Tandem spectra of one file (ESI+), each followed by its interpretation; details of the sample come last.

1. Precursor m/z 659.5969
50-100%	659.597 [precursor]
15-50%	95.086 [C7H11+]
0-15%	69.070 [C5H9+]; 81.070 [C6H9+]; 83.085 [C6H11+]; 85.101 [C6H13+]; 97.101 [C7H13+]; 109.102 [C8H13+]; 113.097 [C7H13O+]; 166.851; 265.253 [C18H33O+]; 321.315 [C22H41O+]; 433.855; 463.800
Interpretation: C43H79O4+; most likely C43H80O5 as [M+H-H2O]+. No structure assigned.

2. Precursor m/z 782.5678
50-100%	179.982; 184.073
15-50%	599.498; 641.550 [C40H74NaO4+ (loss of C2H8NO4P)]; 723.489
0-15%	86.097 [C5H12N+]; 110.992; 118.123 [C6H16NO+]; 146.982 [C2H5NaO4P+]; 244.063; 458.708; 494.772; 539.183; 611.723
Interpretation: Composition C42H82NNaO8P+; not identified further. Class: Glycerophospholipids. This ion alone may not settle the call.

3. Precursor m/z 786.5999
50-100%	184.073 [C5H15NO4P+]
Interpretation: Composition C44H85NO8P+; not identified further. Class: Glycerophospholipids.

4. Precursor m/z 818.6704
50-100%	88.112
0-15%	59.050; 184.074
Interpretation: Unassigned.

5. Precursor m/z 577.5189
50-100%	577.519 [precursor]
15-50%	71.086 [C5H11+]; 95.086 [C7H11+]
0-15%	57.070 [C4H9+]; 69.070 [C5H9+]; 81.070 [C6H9+]; 83.086 [C6H11+]; 85.101 [C6H13+]; 97.101 [C7H13+]; 109.101 [C8H13+]; 121.101 [C9H13+]; 139.112 [C9H15O+]; 299.683; 341.304 [C21H41O3+]
Interpretation: Composition C37H69O4+; not identified further.

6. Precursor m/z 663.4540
50-100%	495.266 [C30H40O4P+ (loss of C12H24)]; 551.328 [C34H48O4P+ (loss of C8H16)]
15-50%	607.391 [C38H56O4P+ (loss of C4H8)]
0-15%	439.203 [C26H32O4P+]; 663.453 [precursor]
Interpretation: C42H63O4P, seen as [M+H]+. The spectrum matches Tris(2,4-di-tert-butylphenyl)phosphate, CC(C)(C)c1ccc(OP(=O)(Oc2ccc(C(C)(C)C)cc2C(C)(C)C)Oc2ccc(C(C)(C)C)cc2C(C)(C)C)c(C(C)(C)C)c1 (MSI level 2). Belongs to Organic acids and derivatives > Organic phosphoric acids and derivatives.

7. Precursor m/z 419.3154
50-100%	71.086 [C5H11+]; 85.101 [C6H13+]; 149.023 [C8H5O3+]
15-50%	57.070 [C4H9+]
0-15%	57.073; 207.099; 207.146; 230.861
Interpretation: Level 4: C26H42O4 | [M+H]+.

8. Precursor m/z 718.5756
50-100%	184.073 [C5H15NO4P+]
0-15%	577.519 [C37H69O4+ (loss of C3H12NO3P)]
Interpretation: C40H81NO7P+; most likely C40H80NO7P as [M+H]+. No structure assigned. Class: Glycerophospholipids.

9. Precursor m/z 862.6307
50-100%	184.073 [C5H15NO4P+]
0-15%	134.017; 535.380; 590.665; 726.984
Interpretation: Level 3: PC 42:6 | C50H88NO8P | [M+H]+.

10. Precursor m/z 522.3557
50-100%	184.073 [C5H15NO4P+]
0-15%	324.659
Interpretation: Composition C26H53NO7P+; not identified further. Class: Glycerophospholipids.

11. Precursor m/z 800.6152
50-100%	184.073 [C5H15NO4P+]
Interpretation: C45H87NO8P+; most likely C45H86NO8P as [M+H]+. No structure assigned. Class: Glycerophospholipids.

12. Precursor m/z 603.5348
50-100%	603.535 [precursor]
15-50%	95.085 [C7H11+]
0-15%	59.049 [C3H7O+]; 69.070 [C5H9+]; 75.040; 81.070 [C6H9+]; 83.086 [C6H11+]; 109.101 [C8H13+]; 121.101 [C9H13+]; 126.102; 126.922; 247.240; 258.830; 265.252 [C18H33O+]
Interpretation: C39H71O4+; most likely C39H72O5 as [M+H-H2O]+. No structure assigned. Class: Glycerolipids.

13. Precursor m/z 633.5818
50-100%	633.582 [precursor]
15-50%	83.085 [C6H11+]; 95.086 [C7H11+]; 97.101 [C7H13+]; 109.101 [C8H13+]
0-15%	57.070 [C4H9+]; 67.055 [C5H7+]; 69.070 [C5H9+]; 71.086 [C5H11+]; 81.070 [C6H9+]; 85.101 [C6H13+]; 111.117 [C8H15+]; 123.117 [C9H15+]; 293.285 [C20H37O+]
Interpretation: Ion formula probably C41H77O4+. Class: Glycerolipids.

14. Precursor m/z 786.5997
50-100%	184.073 [C5H15NO4P+]
Interpretation: Composition C44H85NO8P+; not identified further.

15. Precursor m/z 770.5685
50-100%	184.073 [C5H15NO4P+]
15-50%	629.551 [C41H73O4+ (loss of C2H8NO4P)]
Interpretation: Composition C43H81NO8P+; not identified further. Class: Glycerophospholipids.

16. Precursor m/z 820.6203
50-100%	184.073 [C5H15NO4P+]
Interpretation: Lipid: PC O-40:6 (C48H86NO7P, [M+H]+).

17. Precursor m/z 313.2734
50-100%	313.274 [precursor]
15-50%	57.070 [C4H9+]; 71.086 [C5H11+]
0-15%	57.034 [C3H5O+]; 69.070 [C5H9+]; 81.070 [C6H9+]; 83.086 [C6H11+]; 85.101 [C6H13+]; 95.086 [C7H11+]; 97.101 [C7H13+]; 109.101 [C8H13+]; 123.117 [C9H15+ (loss of C10H22O3)]; 239.237 [C16H31O+ (loss of C3H6O2)]; 257.248 [C16H33O2+ (loss of C3H4O)]
Interpretation: Composition C19H37O3+; not identified further. Class: Glycerolipids.

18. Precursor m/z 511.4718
50-100%	57.070 [C4H9+]; 71.086 [C5H11+]; 129.054 [C6H9O3+]
15-50%	85.101 [C6H13+]; 111.044 [C6H7O2+]; 147.065 [C6H11O4+]
0-15%	84.927; 101.060 [C5H9O2+]; 138.055; 204.085; 338.393; 391.186; 418.864
Interpretation: Composition C32H63O4+; not identified further. Class: Fatty Acyls.

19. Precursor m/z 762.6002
50-100%	184.073 [C5H15NO4P+]
0-15%	762.599 [precursor]
Interpretation: C42H85NO8P+; most likely C42H84NO8P as [M+H]+. No structure assigned. Class: Glycerophospholipids.

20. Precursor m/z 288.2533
50-100%	88.076 [C4H10NO+]; 106.086 [C4H12NO2+ (loss of C12H22O)]
15-50%	227.200 [C14H27O2+ (loss of C2H7NO)]; 288.254 [precursor]
Interpretation: [M+H]+ of C16H33NO3: Lauryl diethanolamide, CCCCCCCCCCCC(=O)N(CCO)CCO, or an isomer much like it. Class: Fatty Acyls.
Chance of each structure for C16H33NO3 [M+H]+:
Lauryl diethanolamide, CCCCCCCCCCCC(=O)N(CCO)CCO, p=0.16
none of these, p=0.84

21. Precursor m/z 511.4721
50-100%	57.070 [C4H9+]; 71.086 [C5H11+]; 85.101 [C6H13+]; 129.055 [C6H9O3+]
15-50%	99.117 [C7H15+]; 101.060 [C5H9O2+]; 111.044 [C6H7O2+]
0-15%	113.133 [C8H17+]; 147.065 [C6H11O4+]; 479.954
Interpretation: Composition C32H63O4+; not identified further. Class: Fatty Acyls.

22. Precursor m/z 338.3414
50-100%	338.341 [precursor]
15-50%	83.086 [C6H11+]; 97.101 [C7H13+]; 111.117 [C8H15+]; 135.117 [C10H15+]; 303.305 [C22H39+ (loss of H2O + NH3)]; 321.315 [C22H41O+ (loss of NH3)]
0-15%	69.070 [C5H9+]; 81.070 [C6H9+]; 95.086 [C7H11+]; 109.101 [C8H13+]; 114.091 [C6H12NO+]; 149.133 [C11H17+ (loss of C11H27NO)]; 163.148 [C12H19+ (loss of C10H25NO)]
Interpretation: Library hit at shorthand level: FA 22:1 amide | C22H43NO | [M+H]+. The chain is known only by its carbons and double bonds. Compound class: fatty acid amide.

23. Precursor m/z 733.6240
50-100%	184.073 [C5H15NO4P+]
0-15%	185.077; 536.515
Interpretation: Fragments are those of a sphingomyelin. Mass fits SM 36:0;O2, C41H85N2O6P, as [M+H]+.

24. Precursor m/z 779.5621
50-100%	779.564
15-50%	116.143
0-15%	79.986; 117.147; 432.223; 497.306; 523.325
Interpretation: Unknown.

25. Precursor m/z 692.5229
50-100%	577.518
15-50%	184.073 [C5H15NO4P+]
0-15%	95.085 [C7H11+]; 135.116 [C10H15+]; 469.894; 537.622; 540.801
Interpretation: Composition C37H75NO8P+; not identified further. Class: Glycerophospholipids.

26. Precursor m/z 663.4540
50-100%	495.266 [C30H40O4P+ (loss of C12H24)]; 551.329 [C34H48O4P+ (loss of C8H16)]
15-50%	607.391 [C38H56O4P+ (loss of C4H8)]
0-15%	439.204 [C26H32O4P+]; 663.449 [precursor]
Interpretation: Tris(2,4-di-tert-butylphenyl)phosphate, C42H63O4P, [M+H]+, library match (level 2). SMILES CC(C)(C)c1ccc(OP(=O)(Oc2ccc(C(C)(C)C)cc2C(C)(C)C)Oc2ccc(C(C)(C)C)cc2C(C)(C)C)c(C(C)(C)C)c1. Belongs to Organic phosphoric acids and derivatives.

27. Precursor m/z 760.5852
50-100%	184.073 [C5H15NO4P+]
Interpretation: C42H83NO8P+; most likely C42H82NO8P as [M+H]+. No structure assigned. Class: Glycerophospholipids.

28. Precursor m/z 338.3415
50-100%	338.341 [precursor]
15-50%	83.086 [C6H11+]; 97.101 [C7H13+]; 111.117 [C8H15+]; 303.304 [C22H39+ (loss of H2O + NH3)]; 321.315 [C22H41O+ (loss of NH3)]
0-15%	57.070 [C4H9+]; 69.070 [C5H9+]; 71.086 [C5H11+]; 81.070 [C6H9+]; 95.086 [C7H11+]; 114.091 [C6H12NO+]; 135.116 [C10H15+]; 149.133 [C11H17+ (loss of C11H27NO)]
Interpretation: [M+H]+ of FA 22:1 amide, C22H43NO; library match, given at the level the spectrum supports. Compound class: fatty acid amide.

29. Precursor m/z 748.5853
50-100%	184.073 [C5H15NO4P+]
Interpretation: C41H83NO8P+; most likely C41H82NO8P as [M+H]+. No structure assigned. Class: Glycerophospholipids.

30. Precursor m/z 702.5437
50-100%	339.289 [C21H39O3+]
15-50%	364.262
0-15%	59.021; 62.067; 81.070 [C6H9+]; 135.117 [C10H15+]; 183.898; 205.760; 266.287; 309.326; 311.258 [C19H35O3+]; 325.273 [C20H37O3+]
Interpretation: C39H77NO7P+; most likely C39H76NO7P as [M+H]+. No structure assigned.

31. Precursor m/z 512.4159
50-100%	89.060 [C4H9O2+]; 133.086 [C6H13O3+]; 327.204
15-50%	59.061; 129.055 [C6H9O3+]; 138.054; 168.066 [C8H10NO3+]; 177.113 [C8H17O4+]; 256.264 [C16H34NO+]
0-15%	57.070 [C4H9+]; 71.086 [C5H11+]; 74.879; 204.087 [C8H14NO5+]; 283.261
Interpretation: Composition C26H58NO8+; not identified further.

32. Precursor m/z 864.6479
50-100%	184.073 [C5H15NO4P+]
0-15%	75.916; 80.872; 84.865; 238.065; 616.909
Interpretation: [M+H]+ of PC 42:5, C50H90NO8P (rule-based lipid annotation).

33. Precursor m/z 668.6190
50-100%	283.263 [C18H35O2+]; 311.294 [C20H39O2+]; 668.620 [precursor]
0-15%	222.215; 383.241
Interpretation: Composition C41H82NO5+; not identified further.

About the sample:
Sample origin: Homo sapiens
Acquired on: Thermo Q Exactive Orbitrap
Study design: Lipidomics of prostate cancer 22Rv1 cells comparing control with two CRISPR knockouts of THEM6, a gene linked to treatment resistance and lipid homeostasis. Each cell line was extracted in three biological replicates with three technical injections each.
Sample: extract: butanol-methanol 1:1; strain: 22Rv1; material: prostate cancer cells; genotype: THEM6 knockout 1 (CRISPR); chromatography: Reversed phase; Acquity CSH C18 (100 x 2.1mm, 1.7um)
Data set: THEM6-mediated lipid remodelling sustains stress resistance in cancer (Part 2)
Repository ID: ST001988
